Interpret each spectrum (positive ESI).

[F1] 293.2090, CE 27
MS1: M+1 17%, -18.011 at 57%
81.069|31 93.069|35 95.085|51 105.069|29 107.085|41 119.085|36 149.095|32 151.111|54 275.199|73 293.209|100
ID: Ion formula C18H29O3+; adduct and structure open. (p = 1.00). Elutes at 56 s.
Peaks:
81.069: C6H9+
93.069: C7H9+
95.085: C7H11+
105.069: C8H9+
107.085: C8H11+
119.085: C9H11+
149.095: C10H13O+
151.111: C10H15O+
275.199: C18H27O2+
293.209: C18H29O3+ (precursor)

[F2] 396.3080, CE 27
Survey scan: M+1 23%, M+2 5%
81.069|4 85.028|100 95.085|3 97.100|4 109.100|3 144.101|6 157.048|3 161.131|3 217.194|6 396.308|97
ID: Ion formula C23H42NO4+; adduct and structure open. Class: Fatty Acyls. (p = 1.00). Elutes at 96 s.
Peaks:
85.028: C4H5O2+
97.100: C7H13+
144.101: C7H14NO2+
217.194: C16H25+
396.308: C23H42NO4+ (precursor)

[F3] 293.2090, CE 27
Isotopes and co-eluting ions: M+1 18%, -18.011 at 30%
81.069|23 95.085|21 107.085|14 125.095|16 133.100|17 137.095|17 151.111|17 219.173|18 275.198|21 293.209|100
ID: Tentative composition C18H29O3+. (p = 0.80). Elutes at 96 s.
Peaks:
81.069: C6H9+
95.085: C7H11+
107.085: C8H11+
125.095: C8H13O+
133.100: C10H13+
137.095: C9H13O+
151.111: C10H15O+
219.173: C15H23O+
275.198: C18H27O2+
293.209: C18H29O3+ (precursor)

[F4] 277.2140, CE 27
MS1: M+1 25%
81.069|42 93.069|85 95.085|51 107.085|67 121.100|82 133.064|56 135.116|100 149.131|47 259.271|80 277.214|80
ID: Tentative composition C18H29O2+. (p = 0.80). Elutes at 67 s.
Peaks:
81.069: C6H9+
93.069: C7H9+
95.085: C7H11+
107.085: C8H11+
121.100: C9H13+
133.064: C9H9O+
135.116: C10H15+
149.131: C11H17+
277.214: C18H29O2+ (precursor)

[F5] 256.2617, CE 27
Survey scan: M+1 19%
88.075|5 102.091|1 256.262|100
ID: Ion C16H34NO+, likely [M+H]+ of C16H33NO; structure open. (p = 0.95). Elutes at 77 s.
Candidates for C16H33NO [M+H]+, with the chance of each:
Palmitamide, CCCCCCCCCCCCCCCC(N)=O, p=0.46
not listed, p=0.54
Peaks:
88.075: C4H10NO+
102.091: C5H12NO+
256.262: C16H34NO+ (precursor)

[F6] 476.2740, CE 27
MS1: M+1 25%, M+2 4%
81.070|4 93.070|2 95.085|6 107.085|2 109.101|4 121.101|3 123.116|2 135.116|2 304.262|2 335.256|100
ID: Ion formula C23H43NO7P+; adduct and structure open. Class: Glycerophospholipids. (p = 0.97). Elutes at 106 s.
Peaks:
81.070: C6H9+
95.085: C7H11+
335.256: C21H35O3+

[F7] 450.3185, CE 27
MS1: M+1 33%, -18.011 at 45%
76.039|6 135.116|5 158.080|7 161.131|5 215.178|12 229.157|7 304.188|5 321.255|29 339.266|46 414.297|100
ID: Glycoursodeoxycholic acid, CC(CCC(=O)NCC(=O)O)C1CCC2C3C(O)CC4CC(O)CCC4(C)C3CCC12C or a close isomer (C26H43NO5, [M+H]+). (p = 0.97). Elutes at 73 s.
Candidates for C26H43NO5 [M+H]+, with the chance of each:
glycodeoxycholic acid, CC(CCC(=O)NCC(=O)O)C1CCC2C3CCC4CC(O)CCC4(C)C3CC(O)C12C, p=0.30
Glycoursodeoxycholic acid, CC(CCC(=O)NCC(=O)O)C1CCC2C3C(O)CC4CC(O)CCC4(C)C3CCC12C, p=0.11
not listed, p=0.59
Peaks:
76.039: C2H6NO2+
135.116: C10H15+
158.080: C7H12NO3+
161.131: C12H17+
215.178: C16H23+
229.157: C16H21O+
304.188: C18H26NO3+
321.255: C24H33+
339.266: C24H35O+
414.297: C26H40NO3+

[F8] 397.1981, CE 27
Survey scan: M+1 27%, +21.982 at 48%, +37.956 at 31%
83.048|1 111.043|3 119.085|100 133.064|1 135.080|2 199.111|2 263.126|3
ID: Ion formula C24H29O5+; adduct and structure open. (p = 0.96). Elutes at 118 s.
Candidates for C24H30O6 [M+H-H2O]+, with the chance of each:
Dimethyldibenzylidene sorbitol, Cc1ccc(C2OC3COC(c4ccc(C)c(C)c4)OC3C(C(O)CO)O2)cc1C, p=0.21
Cc1ccc(C)c(C2OC3COC(c4cc(C)ccc4C)OC3C(C(O)CO)O2)c1, p=0.07
not listed, p=0.72
Peaks:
119.085: C9H11+

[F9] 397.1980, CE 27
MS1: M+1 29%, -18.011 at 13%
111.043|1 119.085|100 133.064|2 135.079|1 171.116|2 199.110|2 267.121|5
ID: Ion formula C24H29O5+; adduct and structure open. (p = 0.96). Elutes at 65 s.
Candidates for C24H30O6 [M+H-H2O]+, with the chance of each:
Dimethyldibenzylidene sorbitol, Cc1ccc(C2OC3COC(c4ccc(C)c(C)c4)OC3C(C(O)CO)O2)cc1C, p=0.21
Cc1ccc(C)c(C2OC3COC(c4cc(C)ccc4C)OC3C(C(O)CO)O2)c1, p=0.07
not listed, p=0.72
Peaks:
119.085: C9H11+
267.121: C14H19O5+

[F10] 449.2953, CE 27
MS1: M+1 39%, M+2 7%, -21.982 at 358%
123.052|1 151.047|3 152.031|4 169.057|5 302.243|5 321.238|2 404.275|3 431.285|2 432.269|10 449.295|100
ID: Ion C23H42N2NaO5+, likely [M+Na]+ of C23H42N2O5; structure open. (p = 0.92). Elutes at 96 s.
Candidates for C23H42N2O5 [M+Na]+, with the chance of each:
CCCCCCCCCC(=O)CCCCCCCC(=O)NC(CCC(N)=O)C(=O)O (in silico), p=0.04
CCCCCCCC(=O)CCCCCCCCCC(=O)NC(CCC(N)=O)C(=O)O (in silico), p=0.03
CCCCCCCCC(=O)CCCCCCCCC(=O)NC(CCC(N)=O)C(=O)O (in silico), p=0.03
not listed, p=0.90
Peaks:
123.052: C4H8N2NaO+
151.047: C5H8N2NaO2+
152.031: C5H7NNaO3+
169.057: C5H10N2NaO3+
302.243: C18H33NNaO+
404.275: C22H39NNaO4+
431.285: C23H40N2NaO4+
432.269: C23H39NNaO5+
449.295: C23H42N2NaO5+ (precursor)

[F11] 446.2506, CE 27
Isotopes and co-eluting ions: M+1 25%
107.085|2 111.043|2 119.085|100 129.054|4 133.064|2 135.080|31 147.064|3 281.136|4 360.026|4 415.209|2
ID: Ion C25H36NO6+, likely [M+NH4]+ of C25H32O6; structure open. (p = 0.90). Elutes at 67 s.
Candidates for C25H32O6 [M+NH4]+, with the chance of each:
Cc1ccc(C2OC(C(O)CO)C3OC(c4ccc(C)c(C)c4)OC(C)C3O2)cc1C, p=0.13
Cc1ccc(C2OC3COC(c4ccc(C(C)C)cc4)OC3C(C(O)CO)O2)cc1C, p=0.09
Cc1ccc(C2OCC3OC(c4ccc(C(C)C)cc4)OC(C(O)CO)C3O2)cc1C, p=0.05
not listed, p=0.73
Peaks:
119.085: C9H11+
135.080: C9H11O+

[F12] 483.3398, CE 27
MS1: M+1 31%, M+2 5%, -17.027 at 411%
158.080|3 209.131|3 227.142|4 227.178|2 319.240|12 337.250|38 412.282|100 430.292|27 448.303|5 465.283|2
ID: Level 3: C26H43NO6 | [M+NH4]+ | glycocholic acid or isomer | CC(CCC(=O)NCC(=O)O)C1CCC2C3C(O)CC4CC(O)CCC4(C)C3CC(O)C12C. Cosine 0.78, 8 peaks. Elutes at 57 s.
Peaks:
158.080: C7H12NO3+
209.131: C16H17+
227.142: C16H19O+
319.240: C24H31+
337.250: C24H33O+
412.282: C26H38NO3+

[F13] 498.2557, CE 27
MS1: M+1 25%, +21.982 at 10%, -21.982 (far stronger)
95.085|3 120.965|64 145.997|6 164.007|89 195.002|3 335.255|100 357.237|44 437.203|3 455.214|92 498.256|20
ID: Ion C23H42NNaO7P+, likely [M+Na]+ of C23H42NO7P; structure open. (p = 0.99). Elutes at 101 s.
Peaks:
145.997: C2H6NNaO3P+
164.007: C2H8NNaO4P+
357.237: C21H34NaO3+
455.214: C21H37NaO7P+
498.256: C23H42NNaO7P+ (precursor)

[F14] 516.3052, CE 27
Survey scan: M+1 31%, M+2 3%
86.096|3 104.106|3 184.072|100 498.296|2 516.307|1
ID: [M+H]+ of LPC 18:4, C26H46NO7P. (p = 0.92). Elutes at 85 s.
Peaks:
184.072: C5H15NO4P+
516.307: C26H47NO7P+ (precursor)

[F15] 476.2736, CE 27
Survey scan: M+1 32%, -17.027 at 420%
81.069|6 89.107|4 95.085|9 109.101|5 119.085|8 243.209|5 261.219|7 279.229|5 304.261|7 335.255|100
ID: Ion formula C23H43NO7P+; adduct and structure open. Class: Glycerophospholipids. (p = 0.97). Elutes at 66 s.
Peaks:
81.069: C6H9+
95.085: C7H11+
109.101: C8H13+
119.085: C9H11+
243.209: C18H27+
261.219: C18H29O+
279.229: C18H31O2+
304.261: C20H34NO+
335.255: C21H35O3+

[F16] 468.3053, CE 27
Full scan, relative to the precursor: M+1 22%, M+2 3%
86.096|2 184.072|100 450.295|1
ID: Ion formula C22H47NO7P+; adduct and structure open. Class: Glycerophospholipids. (p = 1.00). Elutes at 104 s.
Peaks:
184.072: C5H15NO4P+

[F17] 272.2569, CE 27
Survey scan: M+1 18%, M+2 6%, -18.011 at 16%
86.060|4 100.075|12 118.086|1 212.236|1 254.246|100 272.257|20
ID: Ion C16H34NO2+, likely [M+H]+ of C16H33NO2; structure open. (p = 0.81). Elutes at 76 s.
Candidates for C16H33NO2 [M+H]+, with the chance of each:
CCCCCCCCCCCCN1CCOC(O)C1 (in silico), p=0.11
not listed, p=0.89
Peaks:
86.060: C4H8NO+
100.075: C5H10NO+
254.246: C16H32NO+
272.257: C16H34NO2+ (precursor)

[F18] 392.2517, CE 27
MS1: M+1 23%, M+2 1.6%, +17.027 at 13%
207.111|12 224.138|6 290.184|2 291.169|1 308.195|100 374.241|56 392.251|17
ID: Ion C21H34N3O4+, likely [M+H]+ of C21H33N3O4; structure open. Class: Benzene and substituted derivatives. (p = 0.99). Elutes at 83 s.
Candidates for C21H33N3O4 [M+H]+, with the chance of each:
CC(C)(C)C(=O)Nc1cc(NC(=O)C(C)(C)C)c(O)c(NC(=O)C(C)(C)C)c1 (in silico), p=0.04
CC(C)CC(=O)Nc1cc(NC(=O)CC(C)C)c(O)c(NC(=O)CC(C)C)c1 (in silico), p=0.04
CCCCC(=O)Nc1cc(NC(=O)CCCC)c(O)c(NC(=O)CCCC)c1 (in silico), p=0.03
not listed, p=0.89
Peaks:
207.111: C11H15N2O2+
224.138: C11H18N3O2+
308.195: C16H26N3O3+
374.241: C21H32N3O3+
392.251: C21H34N3O4+ (precursor)

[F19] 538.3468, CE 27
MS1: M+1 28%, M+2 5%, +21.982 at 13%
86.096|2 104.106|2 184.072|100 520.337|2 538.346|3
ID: Ion C26H53NO8P+, likely [M+H]+ of C26H52NO8P; structure open. (p = 0.97). Elutes at 91 s.
Peaks:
184.072: C5H15NO4P+
538.346: C26H53NO8P+ (precursor)

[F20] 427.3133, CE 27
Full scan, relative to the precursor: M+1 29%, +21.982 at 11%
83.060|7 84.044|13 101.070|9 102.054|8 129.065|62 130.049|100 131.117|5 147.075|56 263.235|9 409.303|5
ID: Ion C23H43N2O5+, likely [M+H]+ of C23H42N2O5; structure open. (p = 0.95). Elutes at 64 s.
Peaks:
83.060: C4H7N2+
84.044: C4H6NO+
101.070: C4H9N2O+
102.054: C4H8NO2+
129.065: C5H9N2O2+
130.049: C5H8NO3+
131.117: C6H15N2O+
147.075: C5H11N2O3+
263.235: C18H31O+
409.303: C23H41N2O4+

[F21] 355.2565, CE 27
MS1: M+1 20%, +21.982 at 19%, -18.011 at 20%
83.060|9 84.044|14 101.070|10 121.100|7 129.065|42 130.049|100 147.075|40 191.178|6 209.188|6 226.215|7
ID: Ion formula C19H35N2O4+; adduct and structure open. Class: Carboxylic acids and derivatives. (p = 1.00). Elutes at 89 s.
Peaks:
83.060: C4H7N2+
84.044: C4H6NO+
101.070: C4H9N2O+
121.100: C9H13+
129.065: C5H9N2O2+
130.049: C5H8NO3+
147.075: C5H11N2O3+
191.178: C14H23+
209.188: C14H25O+
226.215: C14H28NO+

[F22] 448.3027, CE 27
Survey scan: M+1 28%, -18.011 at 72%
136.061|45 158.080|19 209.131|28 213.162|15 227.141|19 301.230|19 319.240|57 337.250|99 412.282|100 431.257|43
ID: The ion is best explained as C26H42NO5+. Elutes at 57 s.
Peaks:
136.061: C4H10NO4+
158.080: C7H12NO3+
209.131: C16H17+
213.162: C16H21+
227.141: C16H19O+
319.240: C24H31+
337.250: C24H33O+
412.282: C26H38NO3+

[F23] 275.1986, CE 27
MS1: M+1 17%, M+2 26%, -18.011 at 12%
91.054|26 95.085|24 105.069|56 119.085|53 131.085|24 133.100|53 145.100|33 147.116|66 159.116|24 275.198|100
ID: Ion formula C18H27O2+; adduct and structure open. Possibly formed in the source. (p = 1.00). Elutes at 58 s.
Peaks:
91.054: C7H7+
95.085: C7H11+
105.069: C8H9+
119.085: C9H11+
131.085: C10H11+
133.100: C10H13+
145.100: C11H13+
147.116: C11H15+
159.116: C12H15+
275.198: C18H27O2+ (precursor)

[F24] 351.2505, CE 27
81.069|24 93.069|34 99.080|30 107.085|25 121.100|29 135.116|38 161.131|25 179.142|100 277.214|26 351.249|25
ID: Ion formula C21H35O4+; adduct and structure open. (p = 1.00). Elutes at 90 s.
Peaks:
81.069: C6H9+
93.069: C7H9+
99.080: C6H11O+
107.085: C8H11+
121.100: C9H13+
135.116: C10H15+
161.131: C12H17+
179.142: C12H19O+
277.214: C18H29O2+
351.249: C21H35O4+ (precursor)

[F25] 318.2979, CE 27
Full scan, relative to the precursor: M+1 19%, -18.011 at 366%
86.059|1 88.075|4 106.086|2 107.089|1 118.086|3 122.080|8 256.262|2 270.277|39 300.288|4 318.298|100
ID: Ion formula C18H40NO3+; adduct and structure open. (p = 0.99). Elutes at 118 s.
Candidates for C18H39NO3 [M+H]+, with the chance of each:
N,N-bis(2-hydroxyethyl)tetradecan-1-amine oxide, CCCCCCCCCCCCCC[N+]([O-])(CCO)CCO, p=0.27
not listed, p=0.73
Peaks:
88.075: C4H10NO+
106.086: C4H12NO2+
118.086: C5H12NO2+
122.080: C4H12NO3+
256.262: C16H34NO+
270.277: C17H36NO+
300.288: C18H38NO2+
318.298: C18H40NO3+ (precursor)

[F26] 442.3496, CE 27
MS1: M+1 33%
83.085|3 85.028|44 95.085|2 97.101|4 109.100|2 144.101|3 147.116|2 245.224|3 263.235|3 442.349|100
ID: Ion formula C25H48NO5+; adduct and structure open. (p = 0.91). Elutes at 71 s.
Peaks:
83.085: C6H11+
85.028: C4H5O2+
95.085: C7H11+
97.101: C7H13+
144.101: C7H14NO2+
263.235: C18H31O+
442.349: C25H48NO5+ (precursor)

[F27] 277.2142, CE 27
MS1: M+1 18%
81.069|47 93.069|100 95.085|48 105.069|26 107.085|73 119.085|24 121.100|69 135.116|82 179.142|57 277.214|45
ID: Ion formula C18H29O2+; adduct and structure open. (p = 1.00). Elutes at 122 s.
Peaks:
81.069: C6H9+
93.069: C7H9+
95.085: C7H11+
105.069: C8H9+
107.085: C8H11+
119.085: C9H11+
121.100: C9H13+
135.116: C10H15+
179.142: C12H19O+
277.214: C18H29O2+ (precursor)

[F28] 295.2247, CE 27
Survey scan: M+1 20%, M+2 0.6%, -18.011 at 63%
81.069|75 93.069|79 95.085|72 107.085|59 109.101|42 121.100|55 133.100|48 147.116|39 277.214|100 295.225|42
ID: Ion formula C16H32NaO3+; adduct and structure open. Another ion of the same compound would help confirm this. (p = 0.97). Elutes at 83 s.
Peaks:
81.069: C6H9+
93.069: C7H9+
95.085: C7H11+
107.085: C8H11+
109.101: C8H13+
121.100: C9H13+
133.100: C10H13+
147.116: C11H15+
277.214: C16H30NaO2+
295.225: C16H32NaO3+ (precursor)

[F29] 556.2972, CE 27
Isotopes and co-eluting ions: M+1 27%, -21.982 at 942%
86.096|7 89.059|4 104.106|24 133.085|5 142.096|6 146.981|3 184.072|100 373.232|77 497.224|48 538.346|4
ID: Ion formula C26H48NNaO8P+; adduct and structure open. Another ion of the same compound would help confirm this. (p = 0.96). Elutes at 64 s.
Peaks:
86.096: C5H12N+
89.059: C4H9O2+
104.106: C5H14NO+
133.085: C6H13O3+
497.224: C23H39NaO8P+

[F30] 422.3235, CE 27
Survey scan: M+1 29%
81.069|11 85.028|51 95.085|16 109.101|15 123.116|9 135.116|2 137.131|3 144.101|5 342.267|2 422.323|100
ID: Ion formula C25H44NO4+; adduct and structure open. (p = 1.00). Elutes at 111 s.
Peaks:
81.069: C6H9+
85.028: C4H5O2+
95.085: C7H11+
109.101: C8H13+
123.116: C9H15+
137.131: C10H17+
144.101: C7H14NO2+
422.323: C25H44NO4+ (precursor)

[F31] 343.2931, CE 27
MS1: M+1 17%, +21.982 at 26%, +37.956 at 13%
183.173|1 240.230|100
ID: Ion formula C19H39N2O3+; adduct and structure open. (p = 1.00). Elutes at 75 s.
Peaks:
240.230: C15H30NO+

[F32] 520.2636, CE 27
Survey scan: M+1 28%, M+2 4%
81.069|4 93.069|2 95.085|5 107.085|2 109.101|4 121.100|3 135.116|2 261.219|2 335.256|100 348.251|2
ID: Ion formula C24H43NO9P+; adduct and structure open. (p = 0.99). Elutes at 77 s.
Peaks:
95.085: C7H11+
335.256: C21H35O3+

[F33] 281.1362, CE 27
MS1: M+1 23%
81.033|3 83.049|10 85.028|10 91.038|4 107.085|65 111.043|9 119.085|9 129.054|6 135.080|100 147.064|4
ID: Ion formula C15H21O5+; adduct and structure open. (p = 0.99). Elutes at 65 s.
Candidates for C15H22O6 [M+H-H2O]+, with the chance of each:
Cc1ccc(C2OC(CO)C(O)C(C(O)CO)O2)cc1C, p=0.09
Cc1ccc(C2OCC(O)C(C(O)C(O)CO)O2)c(C)c1, p=0.05
not listed, p=0.86
Peaks:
83.049: C5H7O+
85.028: C4H5O2+
91.038: C3H7O3+
107.085: C8H11+
111.043: C6H7O2+
119.085: C9H11+
129.054: C6H9O3+
135.080: C9H11O+
147.064: C6H11O4+

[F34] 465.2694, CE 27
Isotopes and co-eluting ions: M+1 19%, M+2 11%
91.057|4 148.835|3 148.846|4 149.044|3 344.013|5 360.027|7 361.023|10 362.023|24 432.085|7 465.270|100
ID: Unknown. Elutes at 102 s.

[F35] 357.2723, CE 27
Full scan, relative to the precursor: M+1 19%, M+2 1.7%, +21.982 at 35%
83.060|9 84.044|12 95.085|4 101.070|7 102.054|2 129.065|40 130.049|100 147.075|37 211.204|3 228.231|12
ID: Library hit: Gln-C14:0; C19H36N2O4; [M+H]+; OC(=O)C(CCC(N)=O)NC(=O)CCCCCCCCCCCCC. Branching and double-bond position are not determined by this spectrum. Elutes at 109 s.
Peaks:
83.060: C4H7N2+
84.044: C4H6NO+
95.085: C7H11+
101.070: C4H9N2O+
102.054: C4H8NO2+
129.065: C5H9N2O2+
130.049: C5H8NO3+
147.075: C5H11N2O3+
211.204: C14H27O+
228.231: C14H30NO+

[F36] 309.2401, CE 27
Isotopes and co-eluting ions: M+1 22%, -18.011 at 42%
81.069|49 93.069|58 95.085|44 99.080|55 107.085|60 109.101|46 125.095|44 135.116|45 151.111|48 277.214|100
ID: Ion formula C19H33O3+; adduct and structure open. (p = 1.00). Elutes at 111 s.
Peaks:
81.069: C6H9+
93.069: C7H9+
95.085: C7H11+
99.080: C6H11O+
107.085: C8H11+
109.101: C8H13+
125.095: C8H13O+
135.116: C10H15+
151.111: C10H15O+
277.214: C18H29O2+

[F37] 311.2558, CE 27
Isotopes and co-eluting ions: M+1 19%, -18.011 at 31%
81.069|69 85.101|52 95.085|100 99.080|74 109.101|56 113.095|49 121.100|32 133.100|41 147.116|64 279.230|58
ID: Ion formula C19H35O3+; adduct and structure open. Possibly formed in the source. (p = 1.00). Elutes at 124 s.
Peaks:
81.069: C6H9+
85.101: C6H13+
95.085: C7H11+
99.080: C6H11O+
109.101: C8H13+
113.095: C7H13O+
121.100: C9H13+
133.100: C10H13+
147.116: C11H15+
279.230: C18H31O2+

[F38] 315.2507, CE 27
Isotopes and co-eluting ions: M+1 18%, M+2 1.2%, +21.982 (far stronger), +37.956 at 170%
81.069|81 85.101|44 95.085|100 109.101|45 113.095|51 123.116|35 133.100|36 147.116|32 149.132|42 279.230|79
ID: Ion C18H35O4+, likely [M+H]+ of C18H34O4; structure open. (p = 0.79). Elutes at 82 s.
Candidates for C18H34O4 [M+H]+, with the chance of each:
18-hydroxy-(9,10)-epoxy-octadecanoate, O=C(O)CCCCCCCC1OC1CCCCCCCCO, p=0.10
not listed, p=0.90
Peaks:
81.069: C6H9+
85.101: C6H13+
95.085: C7H11+
109.101: C8H13+
113.095: C7H13O+
123.116: C9H15+
133.100: C10H13+
147.116: C11H15+
149.132: C11H17+
279.230: C18H31O2+

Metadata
Source: Helicoverpa armigera
Acquired on: Thermo Fusion Tribrid Orbitrap
Medium: artificial diet
Time: early response (0.5-6 h)
Treatment: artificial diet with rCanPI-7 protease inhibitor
Method: positive mode
Material: whole larvae
Sample metadata: chromatography: Reversed phase; ACQUITY UPLC HSS T3 (100 x 2.1mm,1.8um)
Data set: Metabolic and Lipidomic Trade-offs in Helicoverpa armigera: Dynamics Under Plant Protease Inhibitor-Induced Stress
